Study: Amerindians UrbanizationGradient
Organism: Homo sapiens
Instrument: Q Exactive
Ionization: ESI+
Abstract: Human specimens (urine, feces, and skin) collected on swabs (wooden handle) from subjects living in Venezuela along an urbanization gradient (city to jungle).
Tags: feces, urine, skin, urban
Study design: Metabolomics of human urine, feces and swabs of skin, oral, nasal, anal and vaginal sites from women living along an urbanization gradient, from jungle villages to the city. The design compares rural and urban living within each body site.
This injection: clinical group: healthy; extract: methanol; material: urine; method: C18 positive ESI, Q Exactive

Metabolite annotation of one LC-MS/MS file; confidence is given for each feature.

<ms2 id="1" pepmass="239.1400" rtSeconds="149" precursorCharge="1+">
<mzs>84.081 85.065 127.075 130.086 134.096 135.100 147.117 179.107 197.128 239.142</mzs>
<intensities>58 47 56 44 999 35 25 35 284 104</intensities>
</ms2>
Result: Ion C12H19N2O3+, likely [M+H]+ of C12H18N2O3; structure open. Class: Carboxylic acids and derivatives. Estimated probability 0.95.
Peaks: 84.081 C5H10N+ | 85.065 C5H9O+ | 127.075 C7H11O2+ | 130.086 C6H12NO2+ | 134.096 C9H12N+ | 197.128 C10H17N2O2+
Possible structures for C12H18N2O3 [M+H]+ (probability): 0.20 CC(=O)NC(CCCCn1cccc1)C(=O)O (in silico) | 0.80 none of these

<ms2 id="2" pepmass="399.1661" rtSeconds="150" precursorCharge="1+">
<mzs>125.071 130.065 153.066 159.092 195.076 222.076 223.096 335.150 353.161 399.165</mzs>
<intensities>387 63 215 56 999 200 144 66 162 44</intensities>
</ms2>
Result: Ion C20H23N4O5+, likely [M+H]+ of C20H22N4O5; structure open. Class: Carboxylic acids and derivatives. Estimated probability 0.98.
Peaks: 125.071 C6H9N2O+ | 130.065 C9H8N+ | 153.066 C7H9N2O2+ | 159.092 C10H11N2+ | 195.076 C9H11N2O3+ | 222.076 C11H12NO4+ | 223.096 C12H15O4+ | 335.150 C19H19N4O2+ | 353.161 C19H21N4O3+ | 399.165 C20H23N4O5+ (precursor)
Possible structures for C20H22N4O5 [M+H]+ (probability): 0.21 O=C(CC1NC(=O)C2CCCN2C1=O)NC(Cc1c[nH]c2ccccc12)C(=O)O (in silico) | 0.79 none of these

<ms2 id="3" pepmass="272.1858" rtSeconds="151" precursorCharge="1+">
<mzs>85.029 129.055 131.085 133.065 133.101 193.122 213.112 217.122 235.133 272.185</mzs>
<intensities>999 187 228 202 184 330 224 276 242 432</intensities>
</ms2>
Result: The ion is C14H26NO4+. Class: Fatty Acyls. Estimated probability 1.00.
Peaks: 85.029 C4H5O2+ | 129.055 C6H9O3+ | 131.085 C10H11+ | 133.065 C9H9O+ | 133.101 C10H13+ | 193.122 C12H17O2+ | 213.112 C11H17O4+ | 272.185 C14H26NO4+ (precursor)

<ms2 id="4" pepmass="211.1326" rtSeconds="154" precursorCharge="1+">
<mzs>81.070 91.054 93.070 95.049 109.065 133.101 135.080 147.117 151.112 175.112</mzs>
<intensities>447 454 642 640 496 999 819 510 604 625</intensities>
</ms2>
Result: Ion C12H19O3+, likely [M+H]+ of C12H18O3; structure open. Estimated probability 0.73.
Peaks: 81.070 C6H9+ | 91.054 C7H7+ | 93.070 C7H9+ | 95.049 C6H7O+ | 109.065 C7H9O+ | 133.101 C10H13+ | 135.080 C9H11O+ | 147.117 C11H15+ | 151.112 C10H15O+ | 175.112 C12H15O+

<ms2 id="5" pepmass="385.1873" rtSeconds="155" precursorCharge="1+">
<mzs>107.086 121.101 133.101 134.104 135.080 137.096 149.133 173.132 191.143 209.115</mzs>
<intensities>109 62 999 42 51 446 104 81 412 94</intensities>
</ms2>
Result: Level 3: related to the [M+H-H2O]+ ion of a known compound, CC(=O)CCC1=C(C)C(OC2OC(CO)C(O)C(O)C2O)C(O)CC1(C)C, with +O -H2 (+13.9793 Da). Ion formula C19H29O8+. The scaffold is a hypothesis.
Peaks: 107.086 C8H11+ | 121.101 C9H13+ | 133.101 C10H13+ | 135.080 C9H11O+ | 137.096 C9H13O+ | 149.133 C11H17+ | 173.132 C13H17+ | 191.143 C13H19O+
